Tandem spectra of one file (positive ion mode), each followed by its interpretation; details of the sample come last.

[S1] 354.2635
60.0450:8[C2H6NO+] 67.0546:6[C5H7+] 69.0703:4[C5H9+] 71.0857:12[C5H11+] 79.0543:5[C6H7+] 81.0700:6[C6H9+] 91.0543:4[C7H7+] 93.0697:8[C7H9+] 95.0855:4 99.0803:10[C6H11O+] 107.0854:7[C8H11+] 109.1011:4[C8H13+] 135.1170:5[C10H15+] 145.1010:5[C11H13+] 151.1120:4 163.1115:4[C11H15O+] 259.2049:7[C18H27O+] 276.2320:26[C18H30NO+] 277.2139:18 292.2260:4[C18H30NO2+] 294.2421:100[C18H32NO2+] 295.2496:8 336.2523:13[C20H34NO3+] 354.2631:28[C20H36NO4+ (precursor)]
ID: The ion is C20H36NO4+. Retention 247 s.

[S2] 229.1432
57.0339:12[C3H5O+] 59.0495:4[C3H7O+] 67.0545:62[C5H7+] 81.0699:7[C6H9+] 83.0856:6[C6H11+] 91.0541:4 93.0698:3 95.0855:5[C7H11+] 109.1011:100[C8H13+] 110.1045:4 111.0803:4 119.0855:7[C9H11+] 127.0323:4 137.0960:5[C9H13O+] 155.1066:10[C9H15O2+] 173.1171:22[C9H17O3+] 229.1432:28[C12H21O4+ (precursor)]
ID: Likely formula C12H20O4 ([M+H]+, ion C12H21O4+). Retention 248 s.

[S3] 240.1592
70.0653:3[C4H8N+] 71.0856:15[C5H11+] 96.0808:9[C6H10N+] 99.0803:12[C6H11O+] 114.0916:2 121.0355:2 124.9999:3 142.0862:70[C7H12NO2+] 194.1541:31[C12H20NO+] 207.1527:2 240.1593:100[C13H22NO3+ (precursor)]
ID: Likely formula C13H21NO3 ([M+H]+, ion C13H22NO3+). Likely class: Carboxylic acids and derivatives. Retention 237 s.

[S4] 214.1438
67.0546:6[C5H7+] 76.0430:6 84.0813:7[C5H10N+] 84.9599:7 86.0968:10[C5H12N+] 88.0757:11[C4H10NO+] 100.0754:9[C5H10NO+] 112.1123:7[C7H14N+] 141.0002:15 149.9408:11 158.0274:8 158.1177:9[C8H16NO2+] 163.8792:6 168.1380:100[C10H18NO+] 183.9122:9 214.1446:53[C11H20NO3+ (precursor)]
ID: Likely formula C11H19NO3 ([M+H]+, ion C11H20NO3+). Likely class: Carboxylic acids and derivatives. Retention 231 s.

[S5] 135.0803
55.0183:17[C3H3O+] 55.9348:21 67.0546:10[C5H7+] 69.0701:4[C5H9+] 72.9375:9 74.9378:2 76.9331:12 79.0543:54[C6H7+] 81.0700:8[C6H9+] 84.8913:2 88.9155:2 89.9395:2 90.9477:12 91.0007:3 91.0542:37[C7H7+] 93.0698:40[C7H9+] 94.8998:2 94.9434:4 95.0490:3[C6H7O+] 105.0700:8[C8H9+] 106.0732:3 107.0491:19[C7H7O+] 107.0855:53[C8H11+] 107.9502:8 115.0539:3 116.9722:2 117.0699:11[C9H9+] 117.9592:14 118.9669:3 119.0490:9[C8H7O+] 125.9606:8 135.0803:100[C9H11O+ (precursor)]
ID: The ion is C9H11O+. Retention 244 s.

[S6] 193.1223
55.0181:8[C3H3O+] 58.0655:28 67.0545:20[C5H7+] 69.0702:7[C5H9+] 70.9582:10 71.0858:18[C5H11+] 79.0542:11[C6H7+] 81.0336:51[C5H5O+] 81.0700:32[C6H9+] 83.0856:8[C6H11+] 91.0541:25[C7H7+] 93.0698:8[C7H9+] 95.0490:50[C6H7O+] 95.0854:9[C7H11+] 105.0698:37[C8H9+] 107.0492:11[C7H7O+] 107.0855:7[C8H11+] 109.0647:26[C7H9O+] 110.9753:19 111.9682:46 111.9846:10 119.0854:22[C9H11+] 123.0439:7[C7H7O2+] 123.0807:11[C8H11O+] 128.9855:22 129.9790:8 133.0644:35[C9H9O+] 133.1010:33[C10H13+] 135.0438:100[C8H7O2+] 135.1169:7[C10H15+] 146.9730:7 146.9960:10 147.1168:23[C11H15+] 165.1270:41[C11H17O+] 175.1116:24[C12H15O+] 193.1217:94[C12H17O2+ (precursor)]
ID: The ion is C12H17O2+. Retention 243 s.

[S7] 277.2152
55.0548:12[C4H7+] 57.9888:4 67.0164:5 67.0545:19[C5H7+] 69.0705:6[C5H9+] 71.0860:8[C5H11+] 79.0546:30[C6H7+] 81.0702:38[C6H9+] 83.0855:7[C6H11+] 91.0541:9[C7H7+] 93.0700:43[C7H9+] 95.0494:12[C6H7O+] 95.0855:12[C7H11+] 97.0648:7[C6H9O+] 105.0702:11[C8H9+] 107.0857:35[C8H11+] 109.1015:25[C8H13+] 111.0805:12[C7H11O+] 119.0855:11[C9H11+] 121.1014:29[C9H13+] 123.1176:6[C9H15+] 133.1012:19[C10H13+] 135.1170:13[C10H15+] 145.1014:7[C11H13+] 147.1170:11[C11H15+] 149.1328:24[C11H17+] 151.1121:7[C10H15O+] 161.0971:7 161.1328:9[C12H17+] 163.1127:8 165.1272:12[C11H17O+] 277.2158:100[C18H29O2+ (precursor)]
ID: The ion is C18H29O2+. Retention 246 s.

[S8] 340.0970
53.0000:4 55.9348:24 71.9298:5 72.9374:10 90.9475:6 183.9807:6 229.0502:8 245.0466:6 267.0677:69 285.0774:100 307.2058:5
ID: Unassigned. Retention 247 s.

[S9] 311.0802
68.0498:6 92.0493:6[C6H6N+] 108.0443:41[C6H6NO+] 154.0610:4[C6H8N3O2+] 155.0686:5 156.0112:71[C6H6NO2S+] 156.0767:90[C6H10N3O2+] 157.0806:3 173.0581:4 218.0230:14[C6H8N3O4S+] 230.0796:3 245.1029:19[C12H13N4O2+] 311.0801:100[C12H15N4O4S+ (precursor)]
ID: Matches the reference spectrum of Sulfadimethoxine. Formula C12H14N4O4S, ion [M+H]+, structure COc1cc(NS(=O)(=O)c2ccc(N)cc2)nc(OC)n1. Compound class: Benzenoids > Benzene and substituted derivatives. Retention 216 s.

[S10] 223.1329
68.0592:6 72.0132:6 81.0699:7[C6H9+] 95.0490:45[C6H7O+] 107.0485:6[C7H7O+] 109.0652:8[C7H9O+] 117.0699:7[C9H9+] 135.1167:7[C10H15+] 176.9810:7 177.9799:6 181.1220:28[C11H17O2+] 199.9971:9 223.1322:100[C13H19O3+ (precursor)]
ID: The ion is C13H19O3+. Retention 233 s.

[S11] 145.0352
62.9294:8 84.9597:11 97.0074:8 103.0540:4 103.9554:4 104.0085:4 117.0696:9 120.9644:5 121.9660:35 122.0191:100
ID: No annotation. Retention 234 s.

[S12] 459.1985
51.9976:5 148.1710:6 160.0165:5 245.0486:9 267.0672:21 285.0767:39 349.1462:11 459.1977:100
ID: Unassigned. Retention 249 s.

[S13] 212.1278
55.0182:22[C3H3O+] 55.0547:11[C4H7+] 69.0702:5[C5H9+] 81.0335:9[C5H5O+] 81.0696:5[C6H9+] 82.0287:8[C4H4NO+] 83.0855:6[C6H11+] 88.0753:6[C4H10NO+] 91.0539:5[C7H7+] 94.0282:5[C5H4NO+] 95.0856:6[C7H11+] 96.0444:9[C5H6NO+] 99.9589:6 105.0701:7[C8H9+] 110.0600:33[C6H8NO+] 111.0804:46[C7H11O+] 128.0343:6[C5H6NO3+] 128.9506:11 129.0699:5[C10H9+] 146.9614:8 155.0859:8 166.1223:51[C10H16NO+] 167.1261:5 212.1280:100[C11H18NO3+ (precursor)]
ID: The ion is C11H18NO3+. Retention 242 s.

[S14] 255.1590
55.0184:4 57.0342:4 71.0494:100[C4H7O+] 72.9378:4 79.0544:5[C6H7+] 81.0703:4 85.0284:68[C4H5O2+] 93.0700:14[C7H9+] 95.0858:15[C7H11+] 107.0856:6[C8H11+] 116.9719:5 116.9846:4 135.1171:16[C10H15+] 153.1276:21[C10H17O+] 172.7989:4 181.1240:6 235.0923:5 255.1609:7[C14H23O4+ (precursor)]
ID: The ion is C14H23O4+. Retention 213 s.

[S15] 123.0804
53.0390:3 56.9652:36 67.0545:32[C5H7+] 70.0127:27 79.0179:100[C5H3O+] 79.0543:9[C6H7+] 80.0495:5 81.0335:9[C5H5O+] 81.0699:48[C6H9+] 82.0136:10 88.0232:42 93.0698:5[C7H9+] 94.0730:4 95.0489:23[C6H7O+] 95.0854:22[C7H11+] 96.0442:4 97.0075:5 100.0242:35 105.0701:3 118.0350:8 123.0802:98[C8H11O+ (precursor)]
ID: Likely formula C8H10O ([M+H]+, ion C8H11O+). Retention 239 s.

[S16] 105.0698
53.0391:6[C4H5+] 58.0655:2 64.9275:1 79.0543:24[C6H7+] 95.0491:2 103.0541:17 105.0698:100[C8H9+ (precursor)]
ID: The ion is C8H9+. Retention 234 s.

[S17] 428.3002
56.0314:3 57.0339:5[C3H5O+] 60.0447:6[C2H6NO+] 69.0701:4 71.0858:9[C5H11+] 81.0699:9[C6H9+] 93.0699:10[C7H9+] 95.0860:7[C7H11+] 97.1229:4 99.0806:6[C6H11O+] 107.0853:5[C8H11+] 133.8493:5 147.1172:5[C11H15+] 150.1275:5[C10H16N+] 151.1118:10[C10H15O+] 161.1319:8[C12H17+] 236.2849:6 259.2051:30 276.2318:77[C18H30NO+] 277.2160:22[C18H29O2+] 294.2426:25[C18H32NO2+] 318.2429:19[C20H32NO2+] 350.2671:9 368.2789:81[C21H38NO4+] 369.2829:7 392.2794:6[C23H38NO4+] 410.2891:100[C23H40NO5+] 411.2940:11 428.2986:24[C23H42NO6+ (precursor)]
ID: Likely formula C23H41NO6 ([M+H]+, ion C23H42NO6+). Retention 232 s.

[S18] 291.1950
67.0543:13[C5H7+] 79.0541:9[C6H7+] 81.0700:10[C6H9+] 93.0698:13[C7H9+] 105.0695:6[C8H9+] 107.0853:15[C8H11+] 109.0649:7[C7H9O+] 117.0700:7[C9H9+] 119.0855:32[C9H11+] 123.0805:7[C8H11O+] 131.0848:10[C10H11+] 135.0801:11[C9H11O+] 143.0860:9[C11H11+] 145.1010:31[C11H13+] 147.0799:12[C10H11O+] 149.0960:9[C10H13O+] 185.8830:8 273.1845:61[C18H25O2+] 291.1953:100[C18H27O3+ (precursor)]
ID: The ion is C18H27O3+. Retention 229 s.

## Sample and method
Species: Mus musculus
Acquired on: Q Exactive
Sample metadata: method: C18 reverse phase, positive ESI, Q Exactive; material: kidney; sex: female; extract: methanol-water (1:1)
Study: ABX 3D Mouse Plates 17-21
Tags: Antibiotics, mouse models
